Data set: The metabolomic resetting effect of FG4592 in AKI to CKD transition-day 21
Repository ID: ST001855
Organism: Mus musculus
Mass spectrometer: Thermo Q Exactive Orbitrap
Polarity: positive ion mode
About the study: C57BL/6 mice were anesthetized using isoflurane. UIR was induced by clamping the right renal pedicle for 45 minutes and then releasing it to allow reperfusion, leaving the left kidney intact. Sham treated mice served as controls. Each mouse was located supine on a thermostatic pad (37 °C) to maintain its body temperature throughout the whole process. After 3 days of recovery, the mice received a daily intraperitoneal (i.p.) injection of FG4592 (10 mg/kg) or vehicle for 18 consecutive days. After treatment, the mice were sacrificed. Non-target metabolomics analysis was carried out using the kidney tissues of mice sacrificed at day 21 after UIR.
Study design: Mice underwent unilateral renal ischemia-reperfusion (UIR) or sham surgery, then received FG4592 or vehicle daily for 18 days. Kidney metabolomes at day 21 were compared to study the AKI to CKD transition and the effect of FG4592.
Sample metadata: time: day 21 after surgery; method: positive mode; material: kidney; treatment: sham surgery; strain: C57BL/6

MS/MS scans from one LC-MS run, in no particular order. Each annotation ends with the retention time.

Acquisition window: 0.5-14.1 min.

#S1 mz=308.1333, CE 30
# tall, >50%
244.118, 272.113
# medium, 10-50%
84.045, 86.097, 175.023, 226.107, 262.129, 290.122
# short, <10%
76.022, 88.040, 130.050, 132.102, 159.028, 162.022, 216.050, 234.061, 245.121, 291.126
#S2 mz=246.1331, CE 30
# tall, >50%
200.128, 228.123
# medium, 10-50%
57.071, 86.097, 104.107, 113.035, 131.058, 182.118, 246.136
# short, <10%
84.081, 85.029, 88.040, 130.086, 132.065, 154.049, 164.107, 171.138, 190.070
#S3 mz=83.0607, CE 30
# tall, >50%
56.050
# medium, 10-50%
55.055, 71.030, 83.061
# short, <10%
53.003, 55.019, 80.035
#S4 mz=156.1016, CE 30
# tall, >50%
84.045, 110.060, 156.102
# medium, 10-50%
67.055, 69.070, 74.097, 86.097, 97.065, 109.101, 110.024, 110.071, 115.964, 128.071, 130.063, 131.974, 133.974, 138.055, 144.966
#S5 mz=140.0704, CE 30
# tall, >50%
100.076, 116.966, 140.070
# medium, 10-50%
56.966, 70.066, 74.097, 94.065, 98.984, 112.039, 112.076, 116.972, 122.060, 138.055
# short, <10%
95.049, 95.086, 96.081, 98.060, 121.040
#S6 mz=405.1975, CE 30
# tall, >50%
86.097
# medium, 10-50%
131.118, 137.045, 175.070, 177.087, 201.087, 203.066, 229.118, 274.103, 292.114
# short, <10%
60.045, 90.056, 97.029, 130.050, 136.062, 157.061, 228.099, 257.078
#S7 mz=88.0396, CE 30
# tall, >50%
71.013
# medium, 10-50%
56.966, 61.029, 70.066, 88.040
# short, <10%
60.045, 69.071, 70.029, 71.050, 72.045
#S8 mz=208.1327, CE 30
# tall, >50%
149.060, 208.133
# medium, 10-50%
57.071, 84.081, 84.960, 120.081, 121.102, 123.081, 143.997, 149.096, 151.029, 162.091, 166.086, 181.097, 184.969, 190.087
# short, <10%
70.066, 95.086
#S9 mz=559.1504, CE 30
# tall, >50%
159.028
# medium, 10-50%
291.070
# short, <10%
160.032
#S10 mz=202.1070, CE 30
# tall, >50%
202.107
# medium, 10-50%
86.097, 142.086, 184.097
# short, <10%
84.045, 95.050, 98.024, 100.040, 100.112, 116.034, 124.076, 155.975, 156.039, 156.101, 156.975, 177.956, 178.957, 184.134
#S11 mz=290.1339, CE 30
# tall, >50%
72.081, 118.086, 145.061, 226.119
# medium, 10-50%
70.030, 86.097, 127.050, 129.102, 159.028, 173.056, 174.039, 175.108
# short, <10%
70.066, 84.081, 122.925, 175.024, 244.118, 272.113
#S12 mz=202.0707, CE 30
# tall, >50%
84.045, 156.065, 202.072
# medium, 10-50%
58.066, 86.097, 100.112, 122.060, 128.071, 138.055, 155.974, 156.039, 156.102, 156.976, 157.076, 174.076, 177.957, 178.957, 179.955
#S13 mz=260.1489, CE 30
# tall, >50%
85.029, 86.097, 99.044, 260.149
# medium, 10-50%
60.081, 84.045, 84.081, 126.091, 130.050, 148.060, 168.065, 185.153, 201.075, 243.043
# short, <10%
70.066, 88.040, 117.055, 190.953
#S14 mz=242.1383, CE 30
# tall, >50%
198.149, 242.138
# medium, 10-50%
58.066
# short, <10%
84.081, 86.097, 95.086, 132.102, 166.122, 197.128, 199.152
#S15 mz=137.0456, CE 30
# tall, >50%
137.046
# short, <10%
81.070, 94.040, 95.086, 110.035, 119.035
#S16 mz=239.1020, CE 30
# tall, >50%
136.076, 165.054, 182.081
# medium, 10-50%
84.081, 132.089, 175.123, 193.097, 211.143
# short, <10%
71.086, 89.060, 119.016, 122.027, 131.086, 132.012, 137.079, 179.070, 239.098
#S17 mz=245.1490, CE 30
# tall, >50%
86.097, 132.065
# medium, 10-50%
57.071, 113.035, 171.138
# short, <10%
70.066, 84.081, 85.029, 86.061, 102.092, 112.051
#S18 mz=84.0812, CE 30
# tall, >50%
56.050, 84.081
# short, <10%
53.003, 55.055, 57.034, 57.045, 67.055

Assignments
S1 (308.1333): C12H22NO8+; most likely C12H21NO8 as [M+H]+. No structure assigned. Likely class: Carboxylic acids and derivatives. RT = 5.1 min.
Chance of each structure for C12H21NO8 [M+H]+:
  CC(C)CC(NC(=O)C1OC(O)C(O)C(O)C1O)C(=O)O (in silico) (10%)
  not listed (90%)
Fragment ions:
  272.113 = C12H18NO6+
  262.129 = C11H20NO6+
  244.118 = C11H18NO5+
  234.061 = C8H12NO7+
  226.107 = C11H16NO4+
  132.102 = C6H14NO2+
  130.050 = C5H8NO3+
  88.040 = C3H6NO2+
  86.097 = C5H12N+
  84.045 = C4H6NO+
S2 (246.1331): C11H20NO5+; most likely C11H19NO5 as [M+H]+. No structure assigned. Likely class: Carboxylic acids and derivatives. RT = 5.0 min.
Chance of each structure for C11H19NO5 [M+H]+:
  CC(C)CC(C(=O)O)N1CC(O)CC1C(=O)O (24%)
  CCC(C)C(C(=O)O)N1CC(O)CC1C(=O)O (in silico) (5%)
  not listed (71%)
Fragment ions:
  246.136 = C11H20NO5+ (precursor)
  228.123 = C11H18NO4+
  200.128 = C10H18NO3+
  182.118 = C10H16NO2+
  171.138 = C10H19O2+
  132.065 = C5H10NO3+
  104.107 = C5H14NO+
  86.097 = C5H12N+
  85.029 = C4H5O2+
  57.071 = C4H9+
S3 (83.0607): C4H7N2+; most likely C4H6N2 as [M+H]+. No structure assigned. RT = 4.8 min.
Chance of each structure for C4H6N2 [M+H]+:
  Fomepizole, Cc1cn[nH]c1 (48%)
  4-methylimidazole, Cc1cnc[nH]1 (6%)
  not listed (46%)
Fragment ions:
  83.061 = C4H7N2+ (precursor)
  56.050 = C3H6N+
S4 (156.1016): The ion is C8H14NO2+. RT = 4.5 min.
Fragment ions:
  156.102 = C8H14NO2+ (precursor)
  128.071 = C6H10NO2+
  110.060 = C6H8NO+
  97.065 = C6H9O+
  86.097 = C5H12N+
  84.045 = C4H6NO+
  74.097 = C4H12N+
  69.070 = C5H9+
  67.055 = C5H7+
S5 (140.0704): The ion is C7H10NO2+. RT = 5.3 min.
Fragment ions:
  140.070 = C7H10NO2+ (precursor)
  122.060 = C7H8NO+
  112.076 = C6H10NO+
  112.039 = C5H6NO2+
  98.060 = C5H8NO+
  96.081 = C6H10N+
  95.049 = C6H7O+
  94.065 = C6H8N+
  70.066 = C4H8N+
S6 (405.1975): C16H29N4O8+; most likely C16H28N4O8 as [M+H]+. No structure assigned. Likely class: Polypeptides. RT = 5.1 min.
Chance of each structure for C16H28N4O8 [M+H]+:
  CC(C)CC(N)C(=O)NC(CC(=O)O)C(=O)NC(CO)C(=O)NC(C)C(=O)O (in silico) (9%)
  CCC(C)C(N)C(=O)NC(CC(=O)O)C(=O)NC(CO)C(=O)NC(C)C(=O)O (in silico) (4%)
  not listed (87%)
Fragment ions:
  292.114 = C10H18N3O7+
  274.103 = C10H16N3O6+
  229.118 = C10H17N2O4+
  203.066 = C7H11N2O5+
  201.087 = C8H13N2O4+
  177.087 = C6H13N2O4+
  131.118 = C6H15N2O+
  130.050 = C5H8NO3+
  86.097 = C5H12N+
  60.045 = C2H6NO+
S7 (88.0396): The ion is C3H6NO2+. RT = 4.4 min.
Fragment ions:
  88.040 = C3H6NO2+ (precursor)
  71.013 = C3H3O2+
  70.029 = C3H4NO+
  61.029 = C2H5O2+
  60.045 = C2H6NO+
S8 (208.1327): The ion is C12H18NO2+. RT = 5.1 min.
Fragment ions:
  208.133 = C12H18NO2+ (precursor)
  166.086 = C9H12NO2+
  162.091 = C10H12NO+
  149.096 = C10H13O+
  149.060 = C9H9O2+
  123.081 = C8H11O+
  121.102 = C9H13+
  120.081 = C8H10N+
  95.086 = C7H11+
  84.081 = C5H10N+
  70.066 = C4H8N+
  57.071 = C4H9+
S9 (559.1504): The ion is C20H24N8NaO10+. Likely class: Purine nucleosides. RT = 5.1 min.
Chance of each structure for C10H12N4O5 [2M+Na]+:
  Inosine, O=c1nc[nH]c2c1ncn2C1OC(CO)C(O)C1O (30%)
  not listed (70%)
S10 (202.1070): The ion is C9H16NO4+. RT = 5.0 min.
Fragment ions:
  202.107 = C9H16NO4+ (precursor)
  184.097 = C9H14NO3+
  156.101 = C8H14NO2+
  142.086 = C7H12NO2+
  124.076 = C7H10NO+
  116.034 = C4H6NO3+
  100.112 = C6H14N+
  100.040 = C4H6NO2+
  98.024 = C4H4NO2+
  95.050 = C6H7O+
  86.097 = C5H12N+
  84.045 = C4H6NO+
S11 (290.1339): C11H20N3O6+; most likely C11H19N3O6 as [M+H]+. No structure assigned. RT = 5.3 min.
Chance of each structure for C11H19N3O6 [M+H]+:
  Asp-Gly-Val, CC(C)C(NC(=O)CNC(=O)C(N)CC(=O)O)C(=O)O (14%)
  CC(C)C(NC(=O)CNC(=O)CC(N)C(=O)O)C(=O)O (in silico) (4%)
  not listed (82%)
Fragment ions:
  226.119 = C10H16N3O3+
  175.108 = C7H15N2O3+
  175.024 = C6H7O6+
  173.056 = C6H9N2O4+
  159.028 = C4H5N3O4+•
  145.061 = C5H9N2O3+
  129.102 = C6H13N2O+
  127.050 = C5H7N2O2+
  118.086 = C5H12NO2+
  86.097 = C5H12N+
  84.081 = C5H10N+
  72.081 = C4H10N+
  70.066 = C4H8N+
  70.030 = C3H4NO+
S12 (202.0707): The ion is C8H12NO5+. Likely class: Carboxylic acids and derivatives. RT = 4.5 min.
Fragment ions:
  202.072 = C8H12NO5+ (precursor)
  174.076 = C7H12NO4+
  156.065 = C7H10NO3+
  138.055 = C7H8NO2+
  128.071 = C6H10NO2+
  122.060 = C7H8NO+
  86.097 = C5H12N+
  84.045 = C4H6NO+
  58.066 = C3H8N+
S13 (260.1489): Lipid: CAR 5:1;O (C12H21NO5, [M+H]+). RT = 5.2 min.
Fragment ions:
  260.149 = C12H22NO5+ (precursor)
  201.075 = C9H13O5+
  185.153 = C11H21O2+
  148.060 = C5H10NO4+
  130.050 = C5H8NO3+
  126.091 = C7H12NO+
  117.055 = C5H9O3+
  99.044 = C5H7O2+
  88.040 = C3H6NO2+
  86.097 = C5H12N+
  85.029 = C4H5O2+
  84.081 = C5H10N+
  84.045 = C4H6NO+
  70.066 = C4H8N+
  60.081 = C3H10N+
S14 (242.1383): The ion is C12H20NO4+. RT = 4.8 min.
Fragment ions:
  242.138 = C12H20NO4+ (precursor)
  198.149 = C11H20NO2+
  132.102 = C6H14NO2+
  86.097 = C5H12N+
  58.066 = C3H8N+
S15 (137.0456): The ion is C5H5N4O+. Likely class: Imidazopyrimidines. RT = 5.0 min.
Fragment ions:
  137.046 = C5H5N4O+ (precursor)
  119.035 = C5H3N4+
  110.035 = C4H4N3O+
  94.040 = C4H4N3+
S16 (239.1020): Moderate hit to Gly-Tyr, NCC(O)=NC(Cc1ccc(O)cc1)C(=O)O; C11H14N2O4 as [M+H]+. The formula is firmer than the structure. (Organic acids and derivatives > Carboxylic acids and derivatives). RT = 5.5 min.
Fragment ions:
  193.097 = C10H13N2O2+
  182.081 = C9H12NO3+
  165.054 = C9H9O3+
  136.076 = C8H10NO+
S17 (245.1490): C11H21N2O4+; most likely C11H20N2O4 as [M+H]+. No structure assigned. Likely class: Carboxylic acids and derivatives. RT = 5.4 min.
Chance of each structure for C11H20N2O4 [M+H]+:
  CC(C)CC(N)C(=O)N1CC(O)CC1C(=O)O (14%)
  isoleucyl-hydroxyproline, CCC(C)C(N)C(=O)N1CC(O)CC1C(=O)O (10%)
  not listed (76%)
Fragment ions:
  171.138 = C10H19O2+
  132.065 = C5H10NO3+
  113.035 = C4H5N2O2+
  86.097 = C5H12N+
  86.061 = C4H8NO+
  70.066 = C4H8N+
  57.071 = C4H9+
S18 (84.0812): The ion is C5H10N+. RT = 5.1 min.
Chance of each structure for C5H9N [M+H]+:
  Pentanenitrile, CCCCC#N (19%)
  2-methyl-3-methylideneazetidine, C=C1CNC1C (4%)
  not listed (77%)
Fragment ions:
  84.081 = C5H10N+ (precursor)
  56.050 = C3H6N+
  55.055 = C4H7+
